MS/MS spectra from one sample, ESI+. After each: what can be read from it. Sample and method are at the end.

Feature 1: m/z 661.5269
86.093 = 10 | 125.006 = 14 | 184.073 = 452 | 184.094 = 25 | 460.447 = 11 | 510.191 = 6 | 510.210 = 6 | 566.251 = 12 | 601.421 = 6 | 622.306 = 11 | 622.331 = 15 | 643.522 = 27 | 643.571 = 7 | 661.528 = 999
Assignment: Level 3: SM 31:1;O2 | C36H73N2O6P | [M+H]+. tR 4.8 min.
Annotated peaks: 184.073: C5H15NO4P+; 661.528: precursor

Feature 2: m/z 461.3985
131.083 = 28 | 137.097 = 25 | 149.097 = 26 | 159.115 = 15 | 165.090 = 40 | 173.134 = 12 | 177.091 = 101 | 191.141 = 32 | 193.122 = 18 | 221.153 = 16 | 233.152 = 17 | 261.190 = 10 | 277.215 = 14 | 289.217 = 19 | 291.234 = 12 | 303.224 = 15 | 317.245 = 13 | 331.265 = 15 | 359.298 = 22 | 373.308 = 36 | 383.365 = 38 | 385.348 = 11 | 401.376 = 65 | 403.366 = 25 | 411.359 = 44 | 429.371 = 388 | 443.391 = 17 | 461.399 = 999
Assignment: Likely formula C30H52O3 ([M+H]+, ion C30H53O3+). tR 5.4 min.
Candidates for C30H52O3 [M+H]+, with the chance of each: COC12OC(C)(CCCC(C)CCCC(C)CCCC(C)C)CCC1=C(C)C(=O)C(C)=C2C: 23%; COCc1c(C)c(C)c(O)c2c1OC(C)(CCCC(C)CCCC(C)CCCC(C)C)CC2: 11%; COCc1c(C)c2c(c(C)c1O)CCC(C)(CCCC(C)CCCC(C)CCCC(C)C)O2: 6%; COC1Cc2c(C)c(O)c(C)c(C)c2OC1(C)CCCC(C)CCCC(C)CCCC(C)C: 6%; COC(C)(CCCC(C)CCCC(C)CCCC(C)C)CCC1=C(C)C(=O)C(C)=C(C)C1=O: 6%; none of these: 48%
Annotated peaks: 137.097: C9H13O+; 165.090: C10H13O2+; 177.091: C11H13O2+; 191.141: C13H19O+; 193.122: C12H17O2+; 221.153: C14H21O2+; 233.152: C15H21O2+; 289.217: C19H29O2+; 373.308: C25H41O2+ loss of C5H12O; 383.365: C28H47+ loss of C2H6O3; 401.376: C28H49O+ loss of C2H4O2; 411.359: C29H47O+ loss of CH6O2; 429.371: C29H49O2+ loss of CH4O; 443.391: C30H51O2+ loss of H2O; 461.399: precursor

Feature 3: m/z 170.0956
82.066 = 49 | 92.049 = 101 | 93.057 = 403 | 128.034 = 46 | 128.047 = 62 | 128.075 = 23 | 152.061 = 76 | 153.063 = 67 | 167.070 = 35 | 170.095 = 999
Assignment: Ion formula C12H12N+; adduct and structure open. tR 3.1 min.
Annotated peaks: 82.066: C5H8N+ loss of C7H4; 92.049: C6H6N+ loss of C6H6; 170.095: precursor

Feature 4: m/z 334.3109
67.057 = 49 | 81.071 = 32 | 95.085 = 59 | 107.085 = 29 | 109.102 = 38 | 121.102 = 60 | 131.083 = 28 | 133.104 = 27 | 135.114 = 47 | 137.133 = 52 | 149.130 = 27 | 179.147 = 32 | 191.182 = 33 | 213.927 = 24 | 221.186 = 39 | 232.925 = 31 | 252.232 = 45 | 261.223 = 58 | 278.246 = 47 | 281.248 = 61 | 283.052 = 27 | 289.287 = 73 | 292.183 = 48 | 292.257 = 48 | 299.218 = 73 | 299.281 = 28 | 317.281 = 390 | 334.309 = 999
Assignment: Ion formula C22H40NO+; adduct and structure open. tR 3.3 min.
Annotated peaks: 81.071: C6H9+; 95.085: C7H11+; 107.085: C8H11+; 109.102: C8H13+; 137.133: C10H17+; 252.232: C16H30NO+ loss of C6H10; 278.246: C18H32NO+ loss of C4H8; 289.287: C21H37+ loss of CH3NO; 317.281: C22H37O+ loss of NH3; 334.309: precursor

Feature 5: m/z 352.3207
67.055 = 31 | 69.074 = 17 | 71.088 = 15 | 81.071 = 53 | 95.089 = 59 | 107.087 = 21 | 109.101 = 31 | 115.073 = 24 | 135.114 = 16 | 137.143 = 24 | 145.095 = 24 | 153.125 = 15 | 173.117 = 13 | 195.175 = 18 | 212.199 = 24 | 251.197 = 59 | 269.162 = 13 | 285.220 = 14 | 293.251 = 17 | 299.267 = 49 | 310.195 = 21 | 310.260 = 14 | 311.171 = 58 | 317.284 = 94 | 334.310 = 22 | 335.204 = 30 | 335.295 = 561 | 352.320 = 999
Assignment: Ion formula C22H42NO2+; adduct and structure open. tR 2.1 min.
Annotated peaks: 67.055: C5H7+; 81.071: C6H9+; 109.101: C8H13+; 212.199: C13H26NO+; 317.284: C22H37O+ loss of H2O + NH3; 335.295: C22H39O2+ loss of NH3; 352.320: precursor

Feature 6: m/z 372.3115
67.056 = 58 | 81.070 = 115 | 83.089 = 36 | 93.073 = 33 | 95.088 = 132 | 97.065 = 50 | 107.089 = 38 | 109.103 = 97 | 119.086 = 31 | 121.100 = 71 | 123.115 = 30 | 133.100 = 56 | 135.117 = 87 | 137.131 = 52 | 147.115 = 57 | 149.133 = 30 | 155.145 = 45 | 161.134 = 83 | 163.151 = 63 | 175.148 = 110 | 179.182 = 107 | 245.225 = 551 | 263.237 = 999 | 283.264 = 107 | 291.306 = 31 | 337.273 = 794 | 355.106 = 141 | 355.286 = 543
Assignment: Ion formula C21H42NO4+; adduct and structure open. tR 2.3 min.
Annotated peaks: 81.070: C6H9+; 97.065: C6H9O+; 121.100: C9H13+; 133.100: C10H13+; 135.117: C10H15+; 137.131: C10H17+; 147.115: C11H15+; 175.148: C13H19+; 245.225: C18H29+; 263.237: C18H31O+; 283.264: C18H35O2+ loss of C3H7NO2; 337.273: C21H37O3+ loss of H2O + NH3; 355.286: C21H39O4+ loss of NH3

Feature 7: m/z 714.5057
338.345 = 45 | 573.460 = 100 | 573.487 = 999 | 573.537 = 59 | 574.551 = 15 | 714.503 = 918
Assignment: Level 3: PE 34:3 | C39H72NO8P | [M+H]+. tR 4.5 min.
Annotated peaks: 573.460: C33H66O5P+; 573.487: C37H65O4+; 714.503: precursor

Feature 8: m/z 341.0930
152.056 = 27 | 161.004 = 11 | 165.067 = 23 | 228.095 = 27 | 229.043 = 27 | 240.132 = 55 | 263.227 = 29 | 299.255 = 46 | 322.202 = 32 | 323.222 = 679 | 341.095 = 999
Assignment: Not annotated. tR 3.2 min.

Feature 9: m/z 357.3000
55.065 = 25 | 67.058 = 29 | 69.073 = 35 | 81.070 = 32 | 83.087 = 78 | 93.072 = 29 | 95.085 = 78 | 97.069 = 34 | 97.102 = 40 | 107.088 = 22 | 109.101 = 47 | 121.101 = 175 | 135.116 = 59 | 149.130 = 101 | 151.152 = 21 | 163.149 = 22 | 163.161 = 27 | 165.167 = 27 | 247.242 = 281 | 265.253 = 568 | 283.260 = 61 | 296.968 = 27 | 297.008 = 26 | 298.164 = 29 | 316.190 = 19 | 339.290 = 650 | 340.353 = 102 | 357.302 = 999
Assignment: [M+H]+ of MG 18:1, C21H40O4; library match, given at the level the spectrum supports. Double-bond position and branching are not determined. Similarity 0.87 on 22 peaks. tR 2.8 min.
Annotated peaks: 81.070: C6H9+; 95.085: C7H11+; 97.102: C7H13+; 109.101: C8H13+; 121.101: C9H13+; 135.116: C10H15+; 163.149: C12H19+; 247.242: C18H31+; 265.253: C18H33O+ loss of C3H8O3; 339.290: C21H39O3+ loss of H2O; 357.302: precursor

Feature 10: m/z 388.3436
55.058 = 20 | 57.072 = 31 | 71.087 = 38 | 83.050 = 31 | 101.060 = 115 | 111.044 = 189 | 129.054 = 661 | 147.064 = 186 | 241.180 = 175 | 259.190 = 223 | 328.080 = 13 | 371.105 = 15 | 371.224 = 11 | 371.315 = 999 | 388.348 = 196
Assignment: Ion formula C22H46NO4+; adduct and structure open. tR 4.2 min.
Annotated peaks: 101.060: C5H9O2+; 111.044: C6H7O2+; 129.054: C6H9O3+; 147.064: C6H11O4+; 259.190: C14H27O4+; 371.315: C22H43O4+ loss of NH3

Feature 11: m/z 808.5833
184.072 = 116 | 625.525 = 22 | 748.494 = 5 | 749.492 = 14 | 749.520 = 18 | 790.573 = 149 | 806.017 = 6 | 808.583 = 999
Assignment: Fragments are those of a phosphatidylcholine. Mass fits PC 38:5, C46H82NO8P, as [M+H]+. tR 5.0 min.
Annotated peaks: 184.072: C5H15NO4P+; 790.573: C46H81NO7P+ loss of H2O; 808.583: precursor

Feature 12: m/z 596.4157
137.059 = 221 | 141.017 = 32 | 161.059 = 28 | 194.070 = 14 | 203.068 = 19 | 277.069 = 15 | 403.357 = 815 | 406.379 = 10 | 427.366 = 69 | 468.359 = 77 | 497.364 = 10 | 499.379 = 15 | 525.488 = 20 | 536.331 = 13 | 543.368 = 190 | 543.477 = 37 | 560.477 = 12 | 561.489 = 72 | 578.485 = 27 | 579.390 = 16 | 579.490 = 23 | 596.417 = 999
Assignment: Likely formula C33H54O8 ([M+NH4]+, ion C33H58NO8+). tR 2.7 min.
Annotated peaks: 137.059: C8H9O2+; 403.357: C27H47O2+; 543.368: C33H51O6+ loss of 2 H2O + NH3; 596.417: precursor

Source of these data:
Source: Homo sapiens
Material: plasma
Title: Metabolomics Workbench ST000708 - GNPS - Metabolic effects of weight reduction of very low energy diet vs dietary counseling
